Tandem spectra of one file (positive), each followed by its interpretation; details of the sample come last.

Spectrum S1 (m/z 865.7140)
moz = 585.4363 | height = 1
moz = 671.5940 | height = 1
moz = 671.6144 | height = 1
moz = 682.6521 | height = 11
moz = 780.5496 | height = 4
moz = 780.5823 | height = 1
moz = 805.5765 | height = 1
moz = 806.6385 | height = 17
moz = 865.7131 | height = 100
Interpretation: [M+Na]+ of SM 44:1;O2, C49H99N2O6P. Confidence 0.90. It comes off at 521 s.
Peaks: 865.7131 precursor; 806.6385 C46H90NNaO6P+ (C3H9N lost); 585.4363 C30H63N2NaO5P+

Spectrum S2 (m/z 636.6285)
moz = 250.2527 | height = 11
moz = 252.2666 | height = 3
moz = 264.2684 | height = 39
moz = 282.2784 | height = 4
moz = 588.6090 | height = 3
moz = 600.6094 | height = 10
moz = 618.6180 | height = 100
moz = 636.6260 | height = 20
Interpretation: ceramide; Cer 18:1;O2/23:0; C41H81NO3; [M+H]+. It comes off at 522 s.
Peaks: 636.6260 precursor; 618.6180 C41H80NO2+ (H2O lost); 600.6094 C41H78NO+ (2 H2O lost); 282.2784 C18H36NO+; 264.2684 C18H34N+; 250.2527 C17H32N+

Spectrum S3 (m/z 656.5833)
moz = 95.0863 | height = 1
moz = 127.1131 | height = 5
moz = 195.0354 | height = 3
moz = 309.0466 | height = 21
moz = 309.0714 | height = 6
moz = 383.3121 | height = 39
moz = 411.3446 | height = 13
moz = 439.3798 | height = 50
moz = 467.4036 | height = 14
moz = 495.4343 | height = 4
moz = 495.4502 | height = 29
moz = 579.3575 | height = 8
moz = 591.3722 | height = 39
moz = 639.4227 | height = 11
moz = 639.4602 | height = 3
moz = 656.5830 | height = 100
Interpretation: Level 3: TG 36:0 | C39H74O6 | [M+NH4]+. It comes off at 523 s.
Peaks: 656.5830 precursor; 439.3798 C27H51O4+

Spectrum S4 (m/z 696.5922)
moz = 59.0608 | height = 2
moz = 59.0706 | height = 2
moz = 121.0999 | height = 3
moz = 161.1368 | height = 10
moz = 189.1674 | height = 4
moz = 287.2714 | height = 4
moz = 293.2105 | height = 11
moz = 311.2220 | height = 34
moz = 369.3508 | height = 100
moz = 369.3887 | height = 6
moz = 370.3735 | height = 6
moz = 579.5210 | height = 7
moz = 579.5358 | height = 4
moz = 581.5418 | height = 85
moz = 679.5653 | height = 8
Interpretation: Ion formula C45H78NO4+; adduct and structure open. Class: Steroids and steroid derivatives. Confidence 0.96. It comes off at 527 s.
Peaks: 679.5653 C45H75O4+ (NH3 lost); 579.5358 C37H71O4+; 369.3508 C27H45+; 311.2220 C18H31O4+; 293.2105 C18H29O3+

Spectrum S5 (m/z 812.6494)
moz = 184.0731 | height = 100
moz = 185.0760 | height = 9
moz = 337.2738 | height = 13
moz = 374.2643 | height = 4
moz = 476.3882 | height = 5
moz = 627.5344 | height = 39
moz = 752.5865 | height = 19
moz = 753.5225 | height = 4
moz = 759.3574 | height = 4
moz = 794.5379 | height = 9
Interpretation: Level 4: C47H91NO7P+. It comes off at 531 s.
Peaks: 476.3882 C26H55NO4P+; 337.2738 C21H37O3+; 184.0731 C5H15NO4P+

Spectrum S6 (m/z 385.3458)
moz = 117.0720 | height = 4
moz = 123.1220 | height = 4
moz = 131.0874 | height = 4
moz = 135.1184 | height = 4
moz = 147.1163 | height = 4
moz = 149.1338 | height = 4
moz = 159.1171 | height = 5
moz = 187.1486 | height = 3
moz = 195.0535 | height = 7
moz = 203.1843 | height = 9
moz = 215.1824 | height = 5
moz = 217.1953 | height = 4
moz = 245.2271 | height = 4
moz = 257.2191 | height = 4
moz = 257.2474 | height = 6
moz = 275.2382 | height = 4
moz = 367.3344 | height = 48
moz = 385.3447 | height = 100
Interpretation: C27H45O+; most likely C27H44O as [M+H]+. No structure assigned. Class: Steroids and steroid derivatives. Confidence 0.90. It comes off at 535 s.
Peaks: 385.3447 precursor; 367.3344 C27H43+ (H2O lost); 275.2382 C19H31O+; 245.2271 C18H29+; 217.1953 C16H25+; 187.1486 C14H19+; 159.1171 C12H15+; 147.1163 C11H15+

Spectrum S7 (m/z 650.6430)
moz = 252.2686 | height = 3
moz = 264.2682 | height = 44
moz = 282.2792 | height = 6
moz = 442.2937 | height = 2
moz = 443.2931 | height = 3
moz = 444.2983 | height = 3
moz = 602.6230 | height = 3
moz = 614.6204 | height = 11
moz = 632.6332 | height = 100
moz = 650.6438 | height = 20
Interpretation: Fragments are those of a ceramide. Mass fits Cer 18:1;O2/24:0, C42H83NO3, as [M+H]+. It comes off at 537 s.
Peaks: 650.6438 precursor; 632.6332 C42H82NO2+ (H2O lost); 282.2792 C18H36NO+; 264.2682 C18H34N+

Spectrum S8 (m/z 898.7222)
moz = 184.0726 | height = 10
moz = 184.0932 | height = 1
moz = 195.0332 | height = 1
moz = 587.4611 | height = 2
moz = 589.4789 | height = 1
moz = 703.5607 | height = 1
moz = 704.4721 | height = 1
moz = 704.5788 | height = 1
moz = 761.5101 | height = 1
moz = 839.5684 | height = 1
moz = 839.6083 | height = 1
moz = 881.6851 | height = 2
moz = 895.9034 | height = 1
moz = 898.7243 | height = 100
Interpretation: phosphatidylcholine; PC 44:2; C52H100NO8P; [M+H]+. It comes off at 539 s.
Peaks: 898.7243 precursor; 703.5607 C40H80O7P+; 184.0726 C5H15NO4P+

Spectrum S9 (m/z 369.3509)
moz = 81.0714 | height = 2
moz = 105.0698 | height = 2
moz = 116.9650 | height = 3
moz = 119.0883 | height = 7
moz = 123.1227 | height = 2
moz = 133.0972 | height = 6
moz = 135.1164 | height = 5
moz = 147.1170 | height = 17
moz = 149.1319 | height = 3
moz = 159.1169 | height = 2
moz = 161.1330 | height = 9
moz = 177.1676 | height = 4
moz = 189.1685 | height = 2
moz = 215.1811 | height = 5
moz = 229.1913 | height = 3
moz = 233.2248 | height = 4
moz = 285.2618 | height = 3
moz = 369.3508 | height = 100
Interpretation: Ion formula C27H45+; adduct and structure open. Class: Steroids and steroid derivatives. Confidence 0.95. It comes off at 539 s.
Peaks: 369.3508 precursor; 215.1811 C16H23+; 161.1330 C12H17+; 159.1169 C12H15+; 149.1319 C11H17+; 147.1170 C11H15+; 135.1164 C10H15+; 105.0698 C8H9+

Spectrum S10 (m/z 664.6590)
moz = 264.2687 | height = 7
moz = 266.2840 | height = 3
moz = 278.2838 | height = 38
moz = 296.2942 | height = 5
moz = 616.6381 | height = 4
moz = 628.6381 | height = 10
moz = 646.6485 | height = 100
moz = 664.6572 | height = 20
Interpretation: C43H86NO3+; most likely C43H85NO3 as [M+H]+. No structure assigned. Class: Sphingolipids. Confidence 0.99. It comes off at 542 s.
Peaks: 664.6572 precursor; 646.6485 C43H84NO2+ (H2O lost); 628.6381 C43H82NO+ (2 H2O lost); 296.2942 C19H38NO+; 278.2838 C19H36N+; 264.2687 C18H34N+

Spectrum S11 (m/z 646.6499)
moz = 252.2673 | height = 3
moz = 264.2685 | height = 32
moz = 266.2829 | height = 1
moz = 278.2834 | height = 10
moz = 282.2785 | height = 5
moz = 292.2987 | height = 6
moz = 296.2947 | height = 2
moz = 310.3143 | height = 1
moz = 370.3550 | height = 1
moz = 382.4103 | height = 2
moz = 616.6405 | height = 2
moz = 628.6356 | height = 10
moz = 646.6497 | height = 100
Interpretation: Ion formula C43H84NO2+; adduct and structure open. Class: Sphingolipids. Confidence 0.99. It comes off at 544 s.
Peaks: 646.6497 precursor; 616.6405 C42H82NO+ (CH2O lost); 296.2947 C19H38NO+; 292.2987 C20H38N+; 282.2785 C18H36NO+; 278.2834 C19H36N+; 264.2685 C18H34N+

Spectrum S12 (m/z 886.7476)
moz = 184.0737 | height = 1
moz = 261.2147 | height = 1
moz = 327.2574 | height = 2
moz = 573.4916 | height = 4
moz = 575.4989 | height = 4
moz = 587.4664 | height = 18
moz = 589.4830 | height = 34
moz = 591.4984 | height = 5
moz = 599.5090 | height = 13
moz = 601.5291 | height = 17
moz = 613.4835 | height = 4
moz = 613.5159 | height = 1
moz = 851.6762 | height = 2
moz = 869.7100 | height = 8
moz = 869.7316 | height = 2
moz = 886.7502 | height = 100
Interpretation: Ion formula C55H100NO7+; adduct and structure open. Class: Glycerolipids. Confidence 0.98. It comes off at 546 s.
Peaks: 886.7502 precursor; 613.4835 C39H65O5+; 591.4984 C37H67O5+; 589.4830 C37H65O5+; 587.4664 C37H63O5+; 573.4916 C37H65O4+

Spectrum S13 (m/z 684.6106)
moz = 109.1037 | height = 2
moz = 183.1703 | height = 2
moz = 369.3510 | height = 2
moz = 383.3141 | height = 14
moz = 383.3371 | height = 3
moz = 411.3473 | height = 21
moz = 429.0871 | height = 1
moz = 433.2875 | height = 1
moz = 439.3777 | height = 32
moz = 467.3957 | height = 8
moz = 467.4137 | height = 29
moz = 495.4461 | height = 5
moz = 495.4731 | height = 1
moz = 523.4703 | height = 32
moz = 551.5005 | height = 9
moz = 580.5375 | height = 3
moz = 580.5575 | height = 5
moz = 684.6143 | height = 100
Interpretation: Ion formula C41H82NO6+; adduct and structure open. Class: Glycerolipids. Confidence 1.00. It comes off at 547 s.
Peaks: 684.6143 precursor; 523.4703 C33H63O4+; 439.3777 C27H51O4+; 411.3473 C25H47O4+; 383.3141 C23H43O4+; 369.3510 C27H45+

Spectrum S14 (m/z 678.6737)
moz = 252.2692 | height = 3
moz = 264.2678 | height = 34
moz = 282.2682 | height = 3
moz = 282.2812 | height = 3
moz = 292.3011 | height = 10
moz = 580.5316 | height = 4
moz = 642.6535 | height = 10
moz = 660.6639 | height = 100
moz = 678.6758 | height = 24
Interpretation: Level 3: Cer 44:1;O2 | C44H87NO3 | [M+H]+. Only the total of carbons and double bonds is known. It comes off at 557 s.
Peaks: 678.6758 precursor; 660.6639 C44H86NO2+ (H2O lost); 642.6535 C44H84NO+ (2 H2O lost); 292.3011 C20H38N+; 264.2678 C18H34N+

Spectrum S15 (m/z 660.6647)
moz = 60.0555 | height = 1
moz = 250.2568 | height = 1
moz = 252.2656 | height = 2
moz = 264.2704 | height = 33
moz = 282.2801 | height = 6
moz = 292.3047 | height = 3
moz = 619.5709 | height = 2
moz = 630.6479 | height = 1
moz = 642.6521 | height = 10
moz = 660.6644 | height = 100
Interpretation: Ion formula C44H86NO2+; adduct and structure open. Class: Sphingolipids. Confidence 1.00. It comes off at 559 s.
Peaks: 660.6644 precursor; 642.6521 C44H84NO+ (H2O lost); 282.2801 C18H36NO+; 264.2704 C18H34N+

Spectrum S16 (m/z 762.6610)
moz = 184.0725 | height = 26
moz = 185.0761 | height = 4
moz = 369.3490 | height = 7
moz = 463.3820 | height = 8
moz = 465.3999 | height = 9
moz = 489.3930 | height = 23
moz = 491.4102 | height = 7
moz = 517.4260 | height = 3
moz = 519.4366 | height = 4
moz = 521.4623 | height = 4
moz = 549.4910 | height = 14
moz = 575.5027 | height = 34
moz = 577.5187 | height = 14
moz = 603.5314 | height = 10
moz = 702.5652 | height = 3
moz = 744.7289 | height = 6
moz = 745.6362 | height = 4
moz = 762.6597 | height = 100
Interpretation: [M+NH4]+ of TG 44:3, C47H84O6 (rule-based lipid annotation). It comes off at 566 s.
Peaks: 762.6597 precursor; 745.6362 C47H85O6+ (NH3 lost); 577.5187 C37H69O4+; 575.5027 C37H67O4+; 549.4910 C35H65O4+; 517.4260 C33H57O4+; 491.4102 C31H55O4+; 489.3930 C31H53O4+

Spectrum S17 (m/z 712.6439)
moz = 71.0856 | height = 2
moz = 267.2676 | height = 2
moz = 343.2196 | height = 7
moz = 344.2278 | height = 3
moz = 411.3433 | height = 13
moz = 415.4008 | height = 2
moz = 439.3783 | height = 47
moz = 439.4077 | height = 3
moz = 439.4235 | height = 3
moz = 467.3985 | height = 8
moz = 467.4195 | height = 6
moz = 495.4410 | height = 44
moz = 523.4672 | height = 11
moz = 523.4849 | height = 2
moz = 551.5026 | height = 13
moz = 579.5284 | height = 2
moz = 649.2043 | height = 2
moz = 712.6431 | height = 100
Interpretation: Lipid: TG 40:0 (C43H82O6, [M+NH4]+). It comes off at 568 s.
Peaks: 712.6431 precursor; 551.5026 C35H67O4+; 495.4410 C31H59O4+; 439.3783 C27H51O4+

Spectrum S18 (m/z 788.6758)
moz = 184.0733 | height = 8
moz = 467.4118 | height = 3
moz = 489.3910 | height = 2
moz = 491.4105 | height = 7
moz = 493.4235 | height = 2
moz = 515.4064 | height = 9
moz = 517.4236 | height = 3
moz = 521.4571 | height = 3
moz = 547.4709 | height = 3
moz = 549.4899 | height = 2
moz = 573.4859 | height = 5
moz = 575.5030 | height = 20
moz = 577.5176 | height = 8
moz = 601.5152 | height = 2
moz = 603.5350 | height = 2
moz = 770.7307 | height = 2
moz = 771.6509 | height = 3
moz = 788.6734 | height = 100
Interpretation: Lipid: TG 46:4 (C49H86O6, [M+NH4]+). It comes off at 570 s.
Peaks: 788.6734 precursor; 771.6509 C49H87O6+ (NH3 lost); 603.5350 C39H71O4+; 577.5176 C37H69O4+; 575.5030 C37H67O4+; 573.4859 C37H65O4+; 549.4899 C35H65O4+; 547.4709 C35H63O4+; 521.4571 C33H61O4+; 517.4236 C33H57O4+; 493.4235 C31H57O4+; 491.4105 C31H55O4+; 467.4118 C29H55O4+

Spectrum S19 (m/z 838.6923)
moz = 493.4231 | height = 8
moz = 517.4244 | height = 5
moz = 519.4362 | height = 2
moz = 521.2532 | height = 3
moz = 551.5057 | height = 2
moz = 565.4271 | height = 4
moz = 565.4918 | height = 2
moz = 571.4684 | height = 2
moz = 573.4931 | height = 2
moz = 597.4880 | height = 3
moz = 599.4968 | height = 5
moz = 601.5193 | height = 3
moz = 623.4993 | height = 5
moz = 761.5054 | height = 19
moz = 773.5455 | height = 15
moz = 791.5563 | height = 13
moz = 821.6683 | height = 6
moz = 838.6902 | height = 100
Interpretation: Lipid: TG 50:7 (C53H88O6, [M+NH4]+). It comes off at 571 s.
Peaks: 838.6902 precursor; 821.6683 C53H89O6+ (NH3 lost); 601.5193 C39H69O4+; 597.4880 C39H65O4+; 573.4931 C40H63NO+•; 565.4271 C37H57O4+; 551.5057 C35H67O4+; 517.4244 C33H57O4+; 493.4231 C31H57O4+

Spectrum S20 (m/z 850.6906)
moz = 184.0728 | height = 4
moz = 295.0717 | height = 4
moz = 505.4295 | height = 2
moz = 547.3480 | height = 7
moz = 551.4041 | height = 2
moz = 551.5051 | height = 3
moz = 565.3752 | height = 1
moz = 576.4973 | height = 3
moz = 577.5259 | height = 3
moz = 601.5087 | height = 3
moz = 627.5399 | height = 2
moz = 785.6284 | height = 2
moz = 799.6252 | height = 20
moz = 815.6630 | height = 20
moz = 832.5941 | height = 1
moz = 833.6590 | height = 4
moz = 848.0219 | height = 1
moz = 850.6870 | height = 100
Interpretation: Unknown. It comes off at 571 s.

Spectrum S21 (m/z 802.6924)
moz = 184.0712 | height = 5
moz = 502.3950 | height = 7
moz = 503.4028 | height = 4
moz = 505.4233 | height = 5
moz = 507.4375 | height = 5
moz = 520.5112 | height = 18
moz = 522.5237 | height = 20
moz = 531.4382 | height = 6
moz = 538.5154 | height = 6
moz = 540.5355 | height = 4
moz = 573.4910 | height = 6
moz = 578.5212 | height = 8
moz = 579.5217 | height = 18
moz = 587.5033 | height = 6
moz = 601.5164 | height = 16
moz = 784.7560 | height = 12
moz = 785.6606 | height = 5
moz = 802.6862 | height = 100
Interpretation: Precursor ion composition C50H92NO6+; no structure assigned. It comes off at 572 s.
Peaks: 802.6862 precursor; 601.5164 C39H69O4+; 587.5033 C38H67O4+; 573.4910 C37H65O4+; 540.5355 C34H70NO3+; 522.5237 C34H68NO2+; 520.5112 C34H66NO2+; 505.4233 C32H57O4+

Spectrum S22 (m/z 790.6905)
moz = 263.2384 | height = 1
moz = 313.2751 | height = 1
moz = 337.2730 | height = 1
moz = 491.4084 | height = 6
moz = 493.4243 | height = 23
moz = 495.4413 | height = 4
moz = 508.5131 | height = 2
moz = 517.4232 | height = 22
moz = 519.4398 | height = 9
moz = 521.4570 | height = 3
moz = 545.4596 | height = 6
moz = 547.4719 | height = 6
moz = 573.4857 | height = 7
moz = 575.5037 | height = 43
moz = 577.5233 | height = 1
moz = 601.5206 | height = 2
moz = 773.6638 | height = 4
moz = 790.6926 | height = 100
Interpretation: Lipid: TG 46:3 (C49H88O6, [M+NH4]+). Only the total of carbons and double bonds is known. It comes off at 578 s.
Peaks: 790.6926 precursor; 773.6638 C49H89O6+ (NH3 lost); 601.5206 C39H69O4+; 575.5037 C37H67O4+; 573.4857 C37H65O4+; 547.4719 C35H63O4+; 545.4596 C35H61O4+; 521.4570 C33H61O4+; 519.4398 C33H59O4+; 517.4232 C33H57O4+; 495.4413 C31H59O4+; 493.4243 C31H57O4+; 491.4084 C31H55O4+

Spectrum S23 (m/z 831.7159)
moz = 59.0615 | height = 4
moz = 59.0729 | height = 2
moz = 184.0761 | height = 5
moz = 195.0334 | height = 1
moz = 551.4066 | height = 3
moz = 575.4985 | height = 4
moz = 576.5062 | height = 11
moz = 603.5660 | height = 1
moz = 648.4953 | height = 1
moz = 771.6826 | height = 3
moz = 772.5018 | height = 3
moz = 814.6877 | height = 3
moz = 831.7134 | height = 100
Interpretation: No confident match or formula. It comes off at 580 s.

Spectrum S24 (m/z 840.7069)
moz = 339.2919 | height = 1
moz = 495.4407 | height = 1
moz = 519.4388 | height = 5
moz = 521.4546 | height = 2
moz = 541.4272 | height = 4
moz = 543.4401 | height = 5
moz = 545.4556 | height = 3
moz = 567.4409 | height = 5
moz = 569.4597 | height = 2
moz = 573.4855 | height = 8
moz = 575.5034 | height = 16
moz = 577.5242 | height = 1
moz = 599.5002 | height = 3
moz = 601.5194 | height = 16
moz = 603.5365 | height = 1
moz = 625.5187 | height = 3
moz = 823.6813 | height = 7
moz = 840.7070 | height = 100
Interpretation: triacylglycerol; TG 50:6; C53H90O6; [M+NH4]+. It comes off at 580 s.
Peaks: 840.7070 precursor; 823.6813 C53H91O6+ (NH3 lost); 625.5187 C41H69O4+; 603.5365 C39H71O4+; 601.5194 C39H69O4+; 575.5034 C37H67O4+; 573.4855 C37H65O4+; 569.4597 C37H61O4+; 567.4409 C37H59O4+; 545.4556 C35H61O4+; 543.4401 C35H59O4+; 541.4272 C35H57O4+; 521.4546 C33H61O4+; 519.4388 C33H59O4+; 495.4407 C31H59O4+

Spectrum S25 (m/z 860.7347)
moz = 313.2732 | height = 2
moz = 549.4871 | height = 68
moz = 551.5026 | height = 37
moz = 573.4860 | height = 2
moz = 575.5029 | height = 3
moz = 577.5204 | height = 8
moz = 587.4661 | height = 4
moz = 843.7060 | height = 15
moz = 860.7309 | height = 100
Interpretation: C53H98NO7+; most likely C53H94O7 as [M+NH4]+. No structure assigned. Confidence 0.98. It comes off at 583 s.
Peaks: 860.7309 precursor; 843.7060 C53H95O7+ (NH3 lost); 587.4661 C37H63O5+; 577.5204 C37H69O4+; 551.5026 C35H67O4+; 549.4871 C35H65O4+

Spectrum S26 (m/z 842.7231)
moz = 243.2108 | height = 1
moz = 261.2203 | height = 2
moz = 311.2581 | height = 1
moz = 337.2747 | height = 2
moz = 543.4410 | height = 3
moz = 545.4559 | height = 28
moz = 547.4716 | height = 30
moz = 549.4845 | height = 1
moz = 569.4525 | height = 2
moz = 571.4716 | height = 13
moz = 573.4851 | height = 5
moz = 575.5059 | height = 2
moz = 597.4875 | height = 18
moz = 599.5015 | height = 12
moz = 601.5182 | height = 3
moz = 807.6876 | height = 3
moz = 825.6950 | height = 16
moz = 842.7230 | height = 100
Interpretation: triacylglycerol; TG 50:5; C53H92O6; [M+NH4]+. It comes off at 585 s.
Peaks: 842.7230 precursor; 825.6950 C53H93O6+ (NH3 lost); 807.6876 C53H91O5+ (H2O + NH3 lost); 601.5182 C39H69O4+; 599.5015 C39H67O4+; 597.4875 C39H65O4+; 575.5059 C37H67O4+; 571.4716 C37H63O4+; 547.4716 C35H63O4+; 545.4559 C35H61O4+; 543.4410 C35H59O4+; 337.2747 C21H37O3+; 311.2581 C19H35O3+; 261.2203 C18H29O+

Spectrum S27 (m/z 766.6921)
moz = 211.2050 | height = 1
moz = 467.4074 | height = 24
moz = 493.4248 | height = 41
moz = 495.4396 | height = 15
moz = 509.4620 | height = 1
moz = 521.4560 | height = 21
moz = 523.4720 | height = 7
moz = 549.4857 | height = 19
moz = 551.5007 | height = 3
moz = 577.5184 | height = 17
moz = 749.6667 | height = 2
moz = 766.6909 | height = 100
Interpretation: [M+NH4]+ of TG 44:1, C47H88O6 (rule-based lipid annotation). It comes off at 587 s.
Peaks: 766.6909 precursor; 749.6667 C47H89O6+ (NH3 lost); 577.5184 C37H69O4+; 549.4857 C35H65O4+; 523.4720 C33H63O4+; 521.4560 C33H61O4+; 495.4396 C31H59O4+; 493.4248 C31H57O4+; 467.4074 C29H55O4+

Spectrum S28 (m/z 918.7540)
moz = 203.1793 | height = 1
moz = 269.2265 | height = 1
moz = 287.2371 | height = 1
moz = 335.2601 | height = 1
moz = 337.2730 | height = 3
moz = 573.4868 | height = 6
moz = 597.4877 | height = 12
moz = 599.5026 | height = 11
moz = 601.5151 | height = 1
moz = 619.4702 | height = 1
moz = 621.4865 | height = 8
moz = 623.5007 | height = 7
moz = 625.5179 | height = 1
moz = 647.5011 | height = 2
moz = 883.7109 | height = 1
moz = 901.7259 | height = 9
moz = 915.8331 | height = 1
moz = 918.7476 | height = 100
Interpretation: [M+NH4]+ of TG 56:9, C59H96O6 (rule-based lipid annotation). It comes off at 589 s.
Peaks: 918.7476 precursor; 901.7259 C59H97O6+ (NH3 lost); 647.5011 C43H67O4+; 625.5179 C41H69O4+; 623.5007 C41H67O4+; 621.4865 C41H65O4+; 619.4702 C41H63O4+; 599.5026 C39H67O4+; 597.4877 C39H65O4+; 573.4868 C37H65O4+; 337.2730 C21H37O3+; 335.2601 C21H35O3+; 287.2371 C20H31O+; 269.2265 C20H29+; 203.1793 C15H23+

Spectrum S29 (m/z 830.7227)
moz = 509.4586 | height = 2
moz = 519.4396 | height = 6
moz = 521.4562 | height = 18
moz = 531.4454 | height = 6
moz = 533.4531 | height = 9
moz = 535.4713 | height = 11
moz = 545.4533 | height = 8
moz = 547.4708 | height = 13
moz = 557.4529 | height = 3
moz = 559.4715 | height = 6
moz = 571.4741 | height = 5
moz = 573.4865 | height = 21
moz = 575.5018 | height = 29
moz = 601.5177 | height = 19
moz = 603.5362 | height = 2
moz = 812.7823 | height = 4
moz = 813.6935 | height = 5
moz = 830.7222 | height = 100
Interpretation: [M+NH4]+ of TG 49:4, C52H92O6 (rule-based lipid annotation). It comes off at 592 s.
Peaks: 830.7222 precursor; 813.6935 C52H93O6+ (NH3 lost); 603.5362 C39H71O4+; 601.5177 C39H69O4+; 575.5018 C37H67O4+; 573.4865 C37H65O4+; 571.4741 C37H63O4+; 559.4715 C36H63O4+; 547.4708 C35H63O4+; 535.4713 C34H63O4+; 521.4562 C33H61O4+; 519.4396 C33H59O4+; 509.4586 C32H61O4+

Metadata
Species named by the depositors: Homo sapiens/Rattus norvegicus
This injection: method: QTOF positive mode
Project: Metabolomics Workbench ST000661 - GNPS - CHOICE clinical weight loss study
